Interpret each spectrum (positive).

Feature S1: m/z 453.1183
[178.0625, 100%] C10H10O3+•;
[275.0549, 82%] C14H11O6+;
[179.0704, 57%] C10H11O3+;
[241.1797, 35%];
[453.1176, 11%] C24H21O9+ precursor;
[299.0913, 11%] C17H15O5+;
[435.1075, 10%] C24H19O8+;
[300.0991, 8%];
[276.0621, 8%];
[242.1831, 6%];
[315.0861, 6%] C17H15O6+;
[243.0650, 6%] C14H11O4+;
[179.0341, 5%] C9H7O4+;
[249.0391, 5%] C12H9O6+;
[285.2061, 5%];
[371.0054, 4%];
[151.0752, 4%];
[271.0965, 4%];
[407.1129, 4%];
[213.1485, 4%];
[165.0547, 4%];
[193.0498, 3%];
[285.0757, 3%];
[417.0959, 2%];
[393.0962, 2%];
[231.0649, 2%];
[259.0600, 2%];
[425.1242, 2%]
Result: Likely formula C24H20O9 ([M+H]+, ion C24H21O9+). Confidence 0.91. Eluted at 2261 s.

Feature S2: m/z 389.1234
[179.0704, 100%] C10H11O3+;
[178.0626, 39%] C10H10O3+•;
[195.0653, 24%] C10H11O4+;
[211.0602, 20%] C10H11O5+;
[125.0599, 4%];
[343.1176, 4%];
[123.0443, 3%];
[167.0704, 3%];
[180.0737, 3%];
[371.1126, 2%];
[315.1228, 2%];
[325.1073, 2%];
[389.1234, 2%] C20H21O8+ precursor;
[183.0653, 2%];
[311.0915, 2%];
[137.0598, 1%]
Result: The ion is C20H21O8+. Confidence 0.97. Eluted at 2264 s.
Possible structures for C20H20O8 [M+H]+ (probability): Epoxyquinol B, CC1OC2C3=C(C(=O)C4OC4C3O)C1C1C(C)OC=C3C(O)C4OC4C(=O)C321, p=0.32; none of these, p=0.68

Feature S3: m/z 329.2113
[269.1898, 100%] C19H25O+;
[311.2003, 62%] C21H27O2+;
[329.2108, 42%] C21H29O3+ precursor;
[98.9846, 36%];
[217.1223, 33%] C14H17O2+;
[225.1637, 25%] C17H21+;
[301.1069, 21%];
[197.1324, 21%] C15H17+;
[241.1586, 17%] C17H21O+;
[267.1743, 16%] C19H23O+;
[251.1793, 15%] C19H23+;
[175.1118, 15%] C12H15O+;
[293.1898, 15%] C21H25O+;
[95.0860, 14%] C7H11+;
[235.1326, 13%] C14H19O3+;
[239.1793, 10%] C18H23+;
[311.0912, 10%];
[223.1481, 10%] C17H19+;
[195.1168, 9%] C15H15+;
[174.9922, 9%];
[270.1931, 7%];
[145.1012, 7%] C11H13+;
[227.1792, 6%] C17H23+;
[241.1949, 6%] C18H25+;
[283.2053, 5%] C20H27O+;
[268.2631, 5%];
[91.0547, 5%] C7H7+;
[249.1636, 5%] C19H21+
Result: The ion is C21H29O3+. Confidence 1.00. Eluted at 2264 s.

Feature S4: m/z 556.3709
[226.1550, 100%] C11H20N3O2+;
[324.1553, 94%] C15H22N3O5+;
[227.1390, 60%] C11H19N2O3+;
[101.0714, 36%] C4H9N2O+;
[244.1656, 33%] C11H22N3O3+;
[209.1285, 31%] C11H17N2O2+;
[313.2121, 27%];
[226.0823, 20%] C9H12N3O4+;
[115.0505, 20%] C4H7N2O2+;
[198.1853, 15%] C12H24NO+;
[87.0559, 14%] C3H7N2O+;
[285.2172, 11%] C15H29N2O3+;
[84.0450, 10%] C4H6NO+;
[295.2016, 10%] C16H27N2O3+;
[504.3069, 10%];
[157.0609, 9%] C6H9N2O3+;
[306.1448, 8%];
[522.3175, 8%];
[181.1588, 7%] C12H21O+;
[268.1907, 6%] C15H26NO3+;
[163.1482, 6%] C12H19+;
[441.2710, 6%] C21H37N4O6+;
[307.1291, 5%];
[323.1715, 5%] C15H23N4O4+;
[129.0661, 5%] C5H9N2O2+;
[325.1584, 5%];
[243.1088, 4%] C9H15N4O4+;
[330.2386, 4%] C16H32N3O4+
Result: Likely formula C27H49N5O7 ([M+H]+, ion C27H50N5O7+). Likely class: Carboxylic acids and derivatives. Confidence 0.93. Eluted at 2265 s.
Possible structures for C27H49N5O7 [M+H]+ (probability): CCCCCCCCCC(O)CC(=O)NC(CC(N)=O)C(=O)NC(CCC(N)=O)C(=O)NC(C=O)CC(C)C, p=0.46; CC(C)CC(C=O)NC(=O)C(CCC(N)=O)NC(=O)C(CC(N)=O)NC(=O)CCCCCCCCCCCO, p=0.07; CCCCCCCCCCC(O)C(=O)NC(CC(N)=O)C(=O)NC(CCC(N)=O)C(=O)NC(C=O)CC(C)C, p=0.05; none of these, p=0.42

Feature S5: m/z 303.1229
[271.0963, 100%] C16H15O4+;
[243.1015, 34%] C15H15O3+;
[303.1225, 20%] C17H19O5+ precursor;
[285.1120, 12%] C17H17O4+;
[165.0546, 6%] C9H9O3+;
[272.0997, 5%];
[269.0807, 5%] C16H13O4+;
[241.1797, 5%];
[225.0910, 3%];
[151.0753, 2%];
[244.1050, 2%];
[257.1172, 2%];
[111.1172, 2%];
[153.0546, 1%];
[253.0858, 1%];
[137.0597, 1%];
[215.1643, 1%]
Result: Likely formula C17H18O5 ([M+H]+, ion C17H19O5+). Confidence 0.75. Eluted at 2266 s.

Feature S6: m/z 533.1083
[533.1075, 100%] C28H21O11+ precursor;
[287.0547, 79%] C15H11O6+;
[373.0551, 33%] C18H13O9+;
[205.0495, 21%] C11H9O4+;
[515.0970, 19%] C28H19O10+;
[259.0599, 14%] C14H11O5+;
[409.0549, 14%] C21H13O9+;
[487.1020, 13%] C27H19O9+;
[394.0678, 11%] C21H14O8+•;
[395.0759, 11%] C21H15O8+;
[245.0443, 11%] C13H9O5+;
[243.1338, 9%];
[366.0731, 9%] C20H14O7+•;
[477.0823, 7%] C25H17O10+;
[327.0498, 7%] C17H11O7+;
[505.1134, 6%] C27H21O10+;
[215.1390, 6%];
[459.1065, 6%];
[260.0681, 5%];
[410.0623, 5%];
[72.0815, 5%];
[433.2075, 4%];
[469.0917, 4%] C27H17O8+;
[247.0600, 4%] C13H11O5+;
[199.1438, 3%];
[174.0552, 3%];
[408.0433, 3%];
[273.0391, 3%]
Result: Likely formula C28H20O11 ([M+H]+, ion C28H21O11+). Confidence 0.94. Eluted at 2266 s.
Possible structures for C28H20O11 [M+H]+ (probability): CC1CC(=O)c2c(cc3c(-c4c(O)cc(O)c5c(O)c6c(=O)cc(CO)oc6cc45)c(O)cc(O)c3c2O)O1, p=0.16; none of these, p=0.84

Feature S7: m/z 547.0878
[245.0443, 100%] C13H9O5+;
[529.0765, 75%] C28H17O11+;
[547.0865, 50%] C28H19O12+ precursor;
[275.0547, 47%] C14H11O6+;
[501.0813, 41%] C27H17O10+;
[519.0921, 33%] C27H19O11+;
[273.0392, 20%] C14H9O6+;
[287.0548, 19%] C15H11O6+;
[473.0865, 18%] C26H17O9+;
[515.0973, 17%];
[423.0709, 14%] C22H15O9+;
[529.1129, 12%];
[380.0523, 10%] C20H12O8+•;
[491.0963, 10%];
[334.0831, 10%];
[394.0679, 9%];
[333.0756, 9%] C20H13O5+;
[483.0710, 8%] C27H15O9+;
[319.0446, 8%] C15H11O8+;
[246.0522, 8%];
[378.0730, 8%];
[366.0731, 8%];
[395.0757, 7%] C21H15O8+;
[301.0341, 7%] C15H9O7+;
[350.0778, 7%];
[455.0764, 7%] C26H15O8+;
[259.0598, 6%] C14H11O5+;
[517.0768, 6%] C27H17O11+
Result: The ion is C28H19O12+. Confidence 1.00. Eluted at 2267 s.

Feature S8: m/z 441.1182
[151.0390, 100%] C8H7O3+;
[423.1072, 74%] C23H19O8+;
[203.0702, 27%] C12H11O3+;
[101.0714, 20%];
[288.0991, 20%] C16H16O5+•;
[263.0914, 18%] C14H15O5+;
[256.0728, 17%] C15H12O4+•;
[257.0807, 17%] C15H13O4+;
[255.0651, 16%] C15H11O4+;
[179.0703, 16%] C10H11O3+;
[273.0756, 14%] C15H13O5+;
[301.0705, 14%] C16H13O6+;
[391.0809, 13%] C22H15O7+;
[271.0600, 13%] C15H11O5+;
[271.0963, 12%] C16H15O4+;
[363.0859, 12%] C21H15O6+;
[285.0757, 12%] C16H13O5+;
[291.0862, 11%] C15H15O6+;
[226.0821, 11%];
[235.0965, 11%] C13H15O4+;
[243.0651, 11%] C14H11O4+;
[270.0886, 11%] C16H14O4+•;
[409.0918, 10%] C22H17O8+;
[84.0450, 9%];
[151.0753, 9%] C9H11O2+;
[198.1852, 8%];
[115.0505, 8%];
[87.0559, 8%]
Result: The ion is C23H21O9+. Confidence 0.92. Eluted at 2268 s.

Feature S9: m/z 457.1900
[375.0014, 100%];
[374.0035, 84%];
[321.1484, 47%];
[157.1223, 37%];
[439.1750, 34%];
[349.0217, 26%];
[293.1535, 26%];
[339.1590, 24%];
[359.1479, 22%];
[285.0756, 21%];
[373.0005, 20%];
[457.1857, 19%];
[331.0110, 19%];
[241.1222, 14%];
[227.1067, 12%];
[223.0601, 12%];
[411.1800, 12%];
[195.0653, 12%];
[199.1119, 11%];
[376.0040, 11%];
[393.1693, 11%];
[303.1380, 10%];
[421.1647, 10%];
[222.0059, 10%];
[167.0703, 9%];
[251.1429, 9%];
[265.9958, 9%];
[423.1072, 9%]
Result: Unknown. Eluted at 2270 s.

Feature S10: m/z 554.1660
[139.0390, 100%] C7H7O3+;
[259.0602, 75%] C14H11O5+;
[245.0809, 66%] C14H13O4+;
[247.0965, 51%] C14H15O4+;
[381.0969, 43%] C21H17O7+;
[275.0550, 36%] C14H11O6+;
[227.0703, 30%] C14H11O3+;
[397.0919, 28%] C21H17O8+;
[235.0601, 25%] C12H11O5+;
[263.1390, 25%];
[264.1426, 24%];
[101.0714, 23%];
[72.0815, 22%];
[235.1441, 20%];
[224.1393, 19%];
[519.1284, 19%] C28H23O10+;
[236.1477, 17%];
[141.0546, 16%] C7H9O3+;
[260.0674, 15%];
[277.0710, 15%] C14H13O6+;
[463.1386, 15%] C26H23O8+;
[399.1078, 15%] C21H19O8+;
[263.0551, 15%] C13H11O6+;
[313.2121, 14%];
[226.0822, 14%];
[123.0443, 12%] C7H7O2+;
[291.0500, 11%] C14H11O7+;
[243.0652, 11%] C14H11O4+
Result: The ion is C28H28NO11+. Confidence 0.99. Eluted at 2272 s.

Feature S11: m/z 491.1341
[473.1233, 100%] C27H21O8+;
[445.1282, 77%] C26H21O7+;
[417.1334, 58%] C25H21O6+;
[491.1337, 41%] C27H23O9+ precursor;
[463.1389, 15%] C26H23O8+;
[259.0602, 9%] C14H11O5+;
[299.0916, 8%] C17H15O5+;
[151.0391, 8%] C8H7O3+;
[231.0652, 8%] C13H11O4+;
[474.1268, 8%];
[295.0966, 8%] C18H15O4+;
[281.0809, 6%] C17H13O4+;
[446.1320, 6%];
[399.1230, 6%] C25H19O5+;
[273.0757, 5%] C15H13O5+;
[324.0992, 5%];
[191.0340, 5%] C10H7O4+;
[325.1067, 5%] C19H17O5+;
[427.1173, 5%] C26H19O6+;
[307.0967, 5%] C19H15O4+;
[323.0918, 4%];
[430.1044, 4%];
[227.1641, 4%];
[261.0395, 4%];
[279.1015, 4%];
[455.1090, 3%];
[418.1363, 3%];
[312.0988, 3%]
Result: The ion is C27H23O9+. Confidence 0.98. Eluted at 2277 s.

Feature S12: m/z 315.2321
[297.2213, 100%] C21H29O+;
[187.1482, 36%] C14H19+;
[173.1326, 30%] C13H17+;
[243.1744, 30%] C17H23O+;
[315.2319, 19%] C21H31O2+ precursor;
[133.1013, 14%] C10H13+;
[91.0548, 13%] C7H7+;
[241.1587, 12%] C17H21O+;
[279.2108, 12%] C21H27+;
[239.1795, 12%] C18H23+;
[92.0581, 7%];
[149.0962, 7%] C10H13O+;
[298.2247, 6%];
[149.0235, 5%];
[227.1432, 5%] C16H19O+;
[150.0267, 5%];
[225.1639, 4%];
[231.1745, 4%];
[223.1482, 3%];
[185.1326, 3%];
[161.0962, 3%];
[203.1431, 3%];
[158.1540, 3%];
[275.0551, 3%];
[183.1170, 2%];
[145.1012, 2%];
[227.1795, 2%];
[119.0858, 2%]
Result: Ion formula probably C21H31O2+. Confidence 0.80. Eluted at 2279 s.

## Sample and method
Organism or sample type: Aspergillus nidulans
MS platform: Q Exactive
Study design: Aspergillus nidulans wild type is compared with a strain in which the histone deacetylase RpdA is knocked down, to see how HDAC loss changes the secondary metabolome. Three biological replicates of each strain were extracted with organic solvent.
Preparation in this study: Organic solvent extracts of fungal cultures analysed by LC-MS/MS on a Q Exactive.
This injection: extract: organic solvent extract; strain: FGSC A4; genotype: rpdA knockdown
Data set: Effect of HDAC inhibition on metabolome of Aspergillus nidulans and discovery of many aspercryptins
